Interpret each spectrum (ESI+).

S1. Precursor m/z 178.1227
strong (>30%): 119.0493 [C8H7O+ (loss of C3H9N)] 178.1225 [C11H16NO+ precursor]
medium (5-30%): 91.0547 [C7H7+ (loss of C4H9NO)] 147.0442 155.9747 174.9848
weak (<5%): 88.0221 97.9927 98.9858 102.9496 105.0712 116.0034 119.0872 120.0541 121.0664 128.9525 132.9603 133.0664 136.0757 [C8H10NO+ (loss of C3H6)] 161.0597 162.0571 172.9531
What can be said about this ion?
The ion is C11H16NO+. Retention 2.9 min.

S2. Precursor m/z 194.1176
strong (>30%): 135.0440 [C8H7O2+ (loss of C3H9N)] 194.1174 [C11H16NO2+ precursor]
medium (5-30%): 89.0602 113.9639 138.0661
weak (<5%): 93.0703 107.0493 [C7H7O+ (loss of C4H9NO)] 107.0859 109.9591 110.0715 131.9743 133.0862 135.0806 135.1167 136.0473 141.9702 142.9782 149.9612 170.9729 172.9520 172.9772 175.0748
What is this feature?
The ion is C11H16NO2+. Retention 3.0 min.

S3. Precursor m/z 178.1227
strong (>30%): 119.0493 [C8H7O+ (loss of C3H9N)] 178.1225 [C11H16NO+ precursor]
medium (5-30%): 91.0547 [C7H7+ (loss of C4H9NO)] 147.0439 155.9747 174.9848
weak (<5%): 88.0230 97.9928 105.0713 116.0019 120.0540 121.0664 128.9525 132.9603 133.0664 136.0756 [C8H10NO+ (loss of C3H6)] 146.9630 156.9770 161.0618 162.0571 172.9522 175.0297
Annotation?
The ion is C11H16NO+. Retention 3.0 min.

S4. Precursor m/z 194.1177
strong (>30%): 135.0440 [C8H7O2+ (loss of C3H9N)] 194.1174 [C11H16NO2+ precursor]
medium (5-30%): 89.0602 113.9639 136.0473 138.0660
weak (<5%): 93.0704 95.0498 107.0495 [C7H7O+ (loss of C4H9NO)] 109.9589 131.9512 131.9743 133.0860 135.1168 141.9698 142.9783 149.0596 149.9617 151.0967 170.9728 172.9523 172.9773
What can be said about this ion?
The ion is C11H16NO2+. Retention 3.1 min.

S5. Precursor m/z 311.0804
strong (>30%): 156.0113 [C6H6NO2S+ (loss of C6H9N3O2)] 156.0767 [C6H10N3O2+ (loss of C6H5NO2S)] 311.0804 [C12H15N4O4S+ precursor]
medium (5-30%): 92.0499 [C6H6N+] 108.0447 [C6H6NO+] 218.0228 [C6H8N3O4S+ (loss of C6H7N)] 245.1030 [C12H13N4O2+ (loss of H2O2S)]
weak (<5%): 93.0526 109.0480 110.0602 [C6H8NO+] 127.0502 [C5H7N2O2+ (loss of C7H8N2O2S)] 154.0611 [C6H8N3O2+ (loss of C6H7NO2S)] 155.0689 157.0148 157.0807 158.0063 173.0581 219.0254 230.0793 236.0332 246.1061
What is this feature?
Putatively Sulfadimethoxine (C12H14N4O4S, [M+H]+): COc1cc(NS(=O)(=O)c2ccc(N)cc2)nc(OC)n1 Alternative with the same formula: Sulfadoxine (COc1ncnc(NS(=O)(=O)c2ccc(N)cc2)c1OC). Retention 3.1 min.

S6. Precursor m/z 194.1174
strong (>30%): 135.0441 [C8H7O2+ (loss of C3H9N)] 194.1174 [C11H16NO2+ precursor]
medium (5-30%): 89.0602 113.9639 138.0661
weak (<5%): 93.0704 95.0859 107.0494 [C7H7O+ (loss of C4H9NO)] 107.0860 109.9587 131.9742 133.0859 135.0802 136.0474 141.9700 142.9775 149.9614 161.0470 170.9731 172.9532 172.9774 189.0429
Identity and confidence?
The ion is C11H16NO2+. Retention 3.1 min.

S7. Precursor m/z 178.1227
strong (>30%): 119.0493 [C8H7O+ (loss of C3H9N)] 178.1225 [C11H16NO+ precursor]
medium (5-30%): 91.0556 120.0541 155.9768 174.9873
weak (<5%): 88.0231 97.9927 102.9498 105.0713 116.0036 119.0872 121.0663 128.9522 133.0666 133.1026 136.0759 [C8H10NO+ (loss of C3H6)] 146.9630 147.0459 161.0596 162.0570 172.9523
What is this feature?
The ion is C11H16NO+. Retention 3.2 min.

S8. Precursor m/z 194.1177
strong (>30%): 135.0440 [C8H7O2+ (loss of C3H9N)] 194.1174 [C11H16NO2+ precursor]
medium (5-30%): 89.0602 113.9638 136.0473 138.0661
weak (<5%): 81.0704 93.0703 95.0495 95.0859 107.0493 [C7H7O+ (loss of C4H9NO)] 107.0858 109.9589 111.9685 131.9743 133.0860 141.9702 142.9783 149.9611 170.9730 172.9522 172.9776
What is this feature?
The ion is C11H16NO2+. Retention 3.2 min.

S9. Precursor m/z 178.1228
strong (>30%): 119.0493 [C8H7O+ (loss of C3H9N)] 178.1224 [C11H16NO+ precursor]
medium (5-30%): 91.0546 [C7H7+ (loss of C4H9NO)] 155.9767 174.9847
weak (<5%): 88.0219 97.9928 105.0712 116.0034 119.0871 120.0541 121.0663 128.9523 132.9605 133.0667 136.0769 [C8H10NO+ (loss of C3H6)] 146.9629 147.0439 156.9771 161.0595 162.0566 172.9531
Which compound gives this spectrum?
The ion is C11H16NO+. Retention 3.3 min.

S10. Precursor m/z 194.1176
strong (>30%): 135.0440 [C8H7O2+ (loss of C3H9N)] 194.1175 [C11H16NO2+ precursor]
medium (5-30%): 89.0602 113.9639 138.0660
weak (<5%): 81.0704 93.0702 107.0494 [C7H7O+ (loss of C4H9NO)] 107.0858 109.9589 121.1014 131.9742 133.0861 135.1168 136.0474 137.0960 141.9700 142.9781 149.9610 170.9724 172.9521 172.9774
What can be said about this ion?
The ion is C11H16NO2+. Retention 3.3 min.

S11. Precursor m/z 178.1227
strong (>30%): 119.0493 [C8H7O+ (loss of C3H9N)] 178.1225 [C11H16NO+ precursor]
medium (5-30%): 91.0546 [C7H7+ (loss of C4H9NO)] 155.9746 174.9848
weak (<5%): 88.0230 97.9917 98.9856 105.0712 116.0035 120.0541 121.0650 [C8H9O+ (loss of C3H7N)] 128.9523 132.9602 133.0665 136.0769 137.9656 138.0562 147.0441 161.0593 162.0572 172.9527
What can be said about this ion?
The ion is C11H16NO+. Retention 3.4 min.

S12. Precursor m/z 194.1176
strong (>30%): 135.0440 [C8H7O2+ (loss of C3H9N)] 194.1174 [C11H16NO2+ precursor]
medium (5-30%): 89.0602 113.9638 136.0474 138.0660
weak (<5%): 93.0703 95.0858 107.0493 [C7H7O+ (loss of C4H9NO)] 107.0706 109.9588 121.1015 131.9742 133.0858 135.1167 137.0959 141.9701 149.1322 149.9612 155.0813 170.9730 172.9772
Identity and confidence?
The ion is C11H16NO2+. Retention 3.4 min.

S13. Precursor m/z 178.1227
strong (>30%): 119.0493 [C8H7O+ (loss of C3H9N)] 178.1225 [C11H16NO+ precursor]
medium (5-30%): 91.0546 [C7H7+ (loss of C4H9NO)] 155.9746 174.9848
weak (<5%): 88.0220 92.0588 97.9928 105.0711 116.0034 120.0540 121.0663 128.9523 132.9602 133.0663 136.0770 146.9628 147.0439 156.9772 161.0598 162.0569 172.9532
Which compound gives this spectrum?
The ion is C11H16NO+. Retention 3.5 min.

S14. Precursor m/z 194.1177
strong (>30%): 135.0440 [C8H7O2+ (loss of C3H9N)] 194.1174 [C11H16NO2+ precursor]
medium (5-30%): 89.0602 113.9639 138.0660
weak (<5%): 93.0700 107.0494 [C7H7O+ (loss of C4H9NO)] 107.0858 109.9590 131.9743 133.0859 135.1165 136.0474 137.0960 141.9702 142.9782 149.9610 162.0617 170.9725 171.0322 172.9771 189.0436
Annotation?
The ion is C11H16NO2+. Retention 3.5 min.

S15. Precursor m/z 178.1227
strong (>30%): 119.0493 [C8H7O+ (loss of C3H9N)] 178.1225 [C11H16NO+ precursor]
medium (5-30%): 91.0546 [C7H7+ (loss of C4H9NO)] 120.0526 155.9767 174.9848
weak (<5%): 88.0221 94.0664 95.0868 97.9919 105.0714 116.0034 121.0663 128.9525 133.0663 133.1024 136.0771 147.0440 156.9765 161.0595 162.0566 172.9528
Best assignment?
The ion is C11H16NO+. Retention 3.6 min.

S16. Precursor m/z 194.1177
strong (>30%): 135.0440 [C8H7O2+ (loss of C3H9N)] 194.1175 [C11H16NO2+ precursor]
medium (5-30%): 89.0602 113.9639 138.0661
weak (<5%): 93.0705 95.0860 107.0495 [C7H7O+ (loss of C4H9NO)] 107.0859 109.9589 119.0855 125.9643 131.9743 133.0860 136.0473 137.0960 141.9705 142.9783 149.9614 159.1169 170.9728 172.9772
What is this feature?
The ion is C11H16NO2+. Retention 3.6 min.

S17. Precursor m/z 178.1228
strong (>30%): 119.0493 [C8H7O+ (loss of C3H9N)] 178.1225 [C11H16NO+ precursor]
medium (5-30%): 91.0556 155.9768 174.9848
weak (<5%): 88.0229 93.0708 97.9928 105.0708 116.0034 120.0541 121.0664 121.1026 128.9522 133.0665 133.1027 136.0772 146.9629 147.0438 156.9762 161.0595 172.9522
What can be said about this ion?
The ion is C11H16NO+. Retention 3.7 min.

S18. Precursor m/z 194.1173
strong (>30%): 135.0440 [C8H7O2+ (loss of C3H9N)] 194.1174 [C11H16NO2+ precursor]
medium (5-30%): 81.0704 [C6H9+ (loss of C5H7NO2)] 89.0602 113.9638 138.0660
weak (<5%): 79.0547 93.0703 [C7H9+ (loss of C4H7NO2)] 95.0859 [C7H11+ (loss of C4H5NO2)] 107.0494 [C7H7O+ (loss of C4H9NO)] 107.0859 [C8H11+ (loss of C3H5NO2)] 109.9589 131.9743 133.0858 133.1010 [C10H13+ (loss of CH3NO2)] 135.1165 [C10H15+ (loss of CHNO2)] 136.0473 141.9702 149.1324 159.1168 170.9730 177.1270
Best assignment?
The ion is C11H16NO2+. Retention 3.7 min.

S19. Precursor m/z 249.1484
strong (>30%): 217.1222 [C14H17O2+ (loss of CH4O)] 249.1482 [C15H21O3+ precursor]
medium (5-30%): 216.1507 218.1255
weak (<5%): 124.0871 147.0800 189.0906 189.1272 217.1554 219.1275 226.9536 231.1378 [C15H19O2+ (loss of H2O)] 232.1441
Which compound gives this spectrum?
The ion is C15H21O3+. Retention 3.7 min.

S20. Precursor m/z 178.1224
strong (>30%): 119.0493 [C8H7O+ (loss of C3H9N)] 178.1225 [C11H16NO+ precursor]
medium (5-30%): 91.0547 [C7H7+ (loss of C4H9NO)] 155.9745
weak (<5%): 88.0220 94.0664 95.0864 97.9928 105.0713 116.0037 120.0542 121.0664 128.9511 132.9600 133.0661 133.1027 136.0772 147.0438 156.9771 161.0618 172.9547 174.9874
Identity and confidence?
The ion is C11H16NO+. Retention 3.8 min.

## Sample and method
Study organism: Homo sapiens
Acquired on: Q Exactive
Preparation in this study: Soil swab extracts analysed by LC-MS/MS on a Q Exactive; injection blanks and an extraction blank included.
This injection: time: 6 days since placement; material: soil beneath corpse left hip; setting: pine forest; health: post rupture; treatment: corpse decomposition
Title: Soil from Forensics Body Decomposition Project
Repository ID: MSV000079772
